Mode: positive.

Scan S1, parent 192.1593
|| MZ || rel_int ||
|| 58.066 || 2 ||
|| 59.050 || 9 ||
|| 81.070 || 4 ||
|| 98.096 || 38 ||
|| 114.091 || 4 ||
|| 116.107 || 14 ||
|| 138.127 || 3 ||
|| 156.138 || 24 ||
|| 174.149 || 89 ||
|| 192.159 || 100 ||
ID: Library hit: Triisopropanolamine; C9H21NO3; [M+H]+; CC(O)CN(CC(C)O)CC(C)O. Regioisomers cannot be ruled out by MS2. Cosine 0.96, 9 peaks. Eluted at 19 s.
Peak assignments: 59.050 C3H7O+; 81.070 C6H9+; 98.096 C6H12N+ loss of C3H10O3; 114.091 C6H12NO+ loss of C3H10O2; 116.107 C6H14NO+ loss of C3H8O2; 138.127 C9H16N+ loss of 3 H2O; 156.138 C9H18NO+ loss of 2 H2O; 174.149 C9H20NO2+ loss of H2O; 192.159 C9H22NO3+ (precursor)

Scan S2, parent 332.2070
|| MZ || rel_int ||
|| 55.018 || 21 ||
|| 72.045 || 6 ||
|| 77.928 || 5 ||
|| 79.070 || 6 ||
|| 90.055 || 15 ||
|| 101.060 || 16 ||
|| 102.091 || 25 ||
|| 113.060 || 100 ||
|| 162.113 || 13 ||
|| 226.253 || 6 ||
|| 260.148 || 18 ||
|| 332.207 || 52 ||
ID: The ion is best explained as C16H30NO6+. Eluted at 175 s.
Peak assignments: 55.018 C3H3O+; 72.045 C3H6NO+; 90.055 C3H8NO2+; 101.060 C5H9O2+; 102.091 C5H12NO+; 113.060 C6H9O2+; 162.113 C7H16NO3+; 260.148 C12H22NO5+ loss of C4H8O; 332.207 C16H30NO6+ (precursor)

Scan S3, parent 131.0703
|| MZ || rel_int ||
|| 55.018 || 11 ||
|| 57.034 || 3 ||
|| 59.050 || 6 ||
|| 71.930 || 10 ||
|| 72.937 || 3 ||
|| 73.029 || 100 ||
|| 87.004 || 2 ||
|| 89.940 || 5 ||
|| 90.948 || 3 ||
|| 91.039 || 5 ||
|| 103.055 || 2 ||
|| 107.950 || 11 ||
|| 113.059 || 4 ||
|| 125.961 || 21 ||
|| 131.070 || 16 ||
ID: Composition C6H11O3+; not identified further. Eluted at 197 s.
Peak assignments: 55.018 C3H3O+ loss of C3H8O2; 59.050 C3H7O+ loss of C3H4O2; 73.029 C3H5O2+ loss of C3H6O; 91.039 C3H7O3+ loss of C3H4; 113.059 C6H9O2+ loss of H2O; 131.070 C6H11O3+ (precursor)

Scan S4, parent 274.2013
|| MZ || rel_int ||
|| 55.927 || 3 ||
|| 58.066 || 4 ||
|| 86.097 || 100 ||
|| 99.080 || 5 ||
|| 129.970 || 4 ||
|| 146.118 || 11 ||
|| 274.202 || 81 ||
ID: Composition C14H28NO4+; not identified further. Likely class: Carboxylic acids and derivatives. Eluted at 133 s.
Peak assignments: 86.097 C5H12N+; 99.080 C6H11O+; 146.118 C7H16NO2+; 274.202 C14H28NO4+ (precursor)

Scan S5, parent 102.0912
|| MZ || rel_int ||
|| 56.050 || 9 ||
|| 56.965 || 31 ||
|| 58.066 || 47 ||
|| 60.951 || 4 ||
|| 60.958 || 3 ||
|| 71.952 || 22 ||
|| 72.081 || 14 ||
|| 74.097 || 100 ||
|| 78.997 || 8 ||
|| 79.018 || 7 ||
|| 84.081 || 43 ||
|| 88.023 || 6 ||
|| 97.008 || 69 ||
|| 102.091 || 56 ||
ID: Composition C5H12NO+; not identified further. Possibly formed in the source. Eluted at 17 s.
Peak assignments: 56.050 C3H6N+ loss of C2H6O; 58.066 C3H8N+ loss of C2H4O; 72.081 C4H10N+ loss of CH2O; 74.097 C4H12N+ loss of CO; 84.081 C5H10N+ loss of H2O; 102.091 C5H12NO+ (precursor)

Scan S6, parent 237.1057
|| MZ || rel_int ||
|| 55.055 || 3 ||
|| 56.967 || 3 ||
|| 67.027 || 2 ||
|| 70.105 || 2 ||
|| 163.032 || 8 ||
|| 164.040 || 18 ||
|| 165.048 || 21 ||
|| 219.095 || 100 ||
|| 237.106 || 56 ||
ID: Likely formula C12H16N2OS ([M+H]+, ion C12H17N2OS+). Likely class: Benzimidazoles. Eluted at 166 s.
Possible structures for C12H16N2OS [M+H]+ (probability): Cc1ccc2nc(SCC(C)(C)O)[nH]c2c1 0.21; 2-methyl-1-(1-methylbenzimidazol-2-yl)sulfanylpropan-2-ol, Cn1c(SCC(C)(C)O)nc2ccccc21 0.09; other 0.70
Peak assignments: 163.032 C8H7N2S+ loss of C4H10O; 164.040 C8H8N2S+•; 165.048 C8H9N2S+ loss of C4H8O; 219.095 C12H15N2S+ loss of H2O; 237.106 C12H17N2OS+ (precursor)

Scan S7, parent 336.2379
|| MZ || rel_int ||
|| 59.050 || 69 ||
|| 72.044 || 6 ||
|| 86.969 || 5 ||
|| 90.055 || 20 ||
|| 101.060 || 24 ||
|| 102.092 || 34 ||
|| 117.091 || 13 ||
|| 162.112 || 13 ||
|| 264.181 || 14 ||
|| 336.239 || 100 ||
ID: Level 4: C16H34NO6+. Eluted at 145 s.
Peak assignments: 59.050 C3H7O+; 101.060 C5H9O2+; 117.091 C6H13O2+; 162.112 C7H16NO3+; 264.181 C12H26NO5+ loss of C4H8O; 336.239 C16H34NO6+ (precursor)

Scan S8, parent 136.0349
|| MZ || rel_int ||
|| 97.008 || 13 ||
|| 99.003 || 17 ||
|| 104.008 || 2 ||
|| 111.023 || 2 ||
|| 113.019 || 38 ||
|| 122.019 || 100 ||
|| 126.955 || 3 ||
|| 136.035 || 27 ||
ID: Not annotated. Eluted at 20 s.

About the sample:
Source given for the study: environmental samples
Instrument: Q Exactive
Method: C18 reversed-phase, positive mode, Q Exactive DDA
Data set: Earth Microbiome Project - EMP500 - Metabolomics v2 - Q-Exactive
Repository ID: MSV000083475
